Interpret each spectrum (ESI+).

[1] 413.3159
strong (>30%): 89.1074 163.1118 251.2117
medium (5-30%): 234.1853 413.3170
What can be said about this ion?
Likely formula C26H40N2O2 ([M+H]+, ion C26H41N2O2+). Class: Benzene and substituted derivatives. Eluted at 3.1 min.
Peaks: m/z 89.1074 C4H13N2+ | m/z 163.1118 C11H15O+ | m/z 234.1853 C15H24NO+ | m/z 251.2117 C15H27N2O+ | m/z 413.3170 C26H41N2O2+ precursor

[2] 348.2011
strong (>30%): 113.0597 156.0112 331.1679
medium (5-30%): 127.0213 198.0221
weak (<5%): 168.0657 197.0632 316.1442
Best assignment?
Likely formula C16H26O7 ([M+NH4]+, ion C16H30NO7+). Class: Carboxylic acids and derivatives. Eluted at 4.0 min.
Peaks: m/z 113.0597 C6H9O2+
Chance of each structure for C16H26O7 [M+NH4]+: 0.51 Tetraethylene glycol dimethacrylate, C=C(C)C(=O)OCCOCCOCCOCCOC(=O)C(=C)C | 0.49 other

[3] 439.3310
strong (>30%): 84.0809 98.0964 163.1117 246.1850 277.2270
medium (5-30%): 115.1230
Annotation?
Likely formula C28H42N2O2 ([M+H]+, ion C28H43N2O2+). Class: Benzene and substituted derivatives. Eluted at 4.1 min.
Peaks: m/z 84.0809 C5H10N+ | m/z 98.0964 C6H12N+ | m/z 115.1230 C6H15N2+ | m/z 163.1117 C11H15O+ | m/z 246.1850 C16H24NO+ | m/z 277.2270 C17H29N2O+

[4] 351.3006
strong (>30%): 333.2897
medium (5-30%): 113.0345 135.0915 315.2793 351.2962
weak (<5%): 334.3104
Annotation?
Likely formula C21H38N2O2 ([M+H]+, ion C21H39N2O2+). Eluted at 4.9 min.
Peaks: m/z 113.0345 C4H5N2O2+ | m/z 135.0915 C8H11N2+ | m/z 315.2793 C21H35N2+ (2 H2O lost) | m/z 333.2897 C21H37N2O+ (H2O lost)

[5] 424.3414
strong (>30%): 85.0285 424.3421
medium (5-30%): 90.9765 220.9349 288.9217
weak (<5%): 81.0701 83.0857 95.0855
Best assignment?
Composition C25H46NO4+; not identified further. Class: Fatty Acyls. Eluted at 5.2 min.
Peaks: m/z 85.0285 C4H5O2+ | m/z 424.3421 C25H46NO4+ precursor

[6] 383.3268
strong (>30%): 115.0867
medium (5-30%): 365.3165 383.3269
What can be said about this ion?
Likely formula C22H42N2O3 ([M+H]+, ion C22H43N2O3+). Class: Carboxylic acids and derivatives. Eluted at 5.5 min.
Peaks: m/z 115.0867 C5H11N2O+ | m/z 365.3165 C22H41N2O2+ (H2O lost) | m/z 383.3269 C22H43N2O3+ precursor
Chance of each structure for C22H42N2O3 [M+H]+: 0.22 CCCCCCCCCCCCCCC(O)CC(=O)NC1CCCNC1=O (in silico) | 0.78 other

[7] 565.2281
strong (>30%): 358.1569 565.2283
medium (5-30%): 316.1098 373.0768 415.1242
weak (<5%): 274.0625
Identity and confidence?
Best formula C32H31F3N2O4 as [M+H]+; not identified further. Eluted at 6.3 min.
Peaks: m/z 373.0768 C22H11F2N2O2+ | m/z 415.1242 C25H17F2N2O2+ | m/z 565.2283 C32H32F3N2O4+ precursor

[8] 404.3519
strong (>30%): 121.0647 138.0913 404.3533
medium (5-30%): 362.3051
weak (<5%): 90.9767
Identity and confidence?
Likely formula C26H45NO2 ([M+H]+, ion C26H46NO2+). Class: Phenols. Eluted at 6.9 min.
Peaks: m/z 121.0647 C8H9O+ | m/z 138.0913 C8H12NO+ | m/z 362.3051 C23H40NO2+ (C3H6 lost) | m/z 404.3533 C26H46NO2+ precursor

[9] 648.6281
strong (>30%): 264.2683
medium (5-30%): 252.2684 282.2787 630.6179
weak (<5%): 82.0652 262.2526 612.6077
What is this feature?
[M+H]+ of Cer 18:1;O2/24:1, C42H81NO3 (rule-based lipid annotation). Eluted at 9.4 min.
Peaks: m/z 252.2684 C17H34N+ | m/z 262.2526 C18H32N+ | m/z 264.2683 C18H34N+ | m/z 282.2787 C18H36NO+ | m/z 630.6179 C42H80NO2+ (H2O lost)

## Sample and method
Organism: Homo sapiens
Mass spectrometer: Q Exactive
Clinical group: no disease reported
Extract: methanol-water (1:1)
Material: tooth powder
Method: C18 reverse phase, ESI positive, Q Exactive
Project: phase2 1000 teeth
Keywords: Teeth, Stains
MassIVE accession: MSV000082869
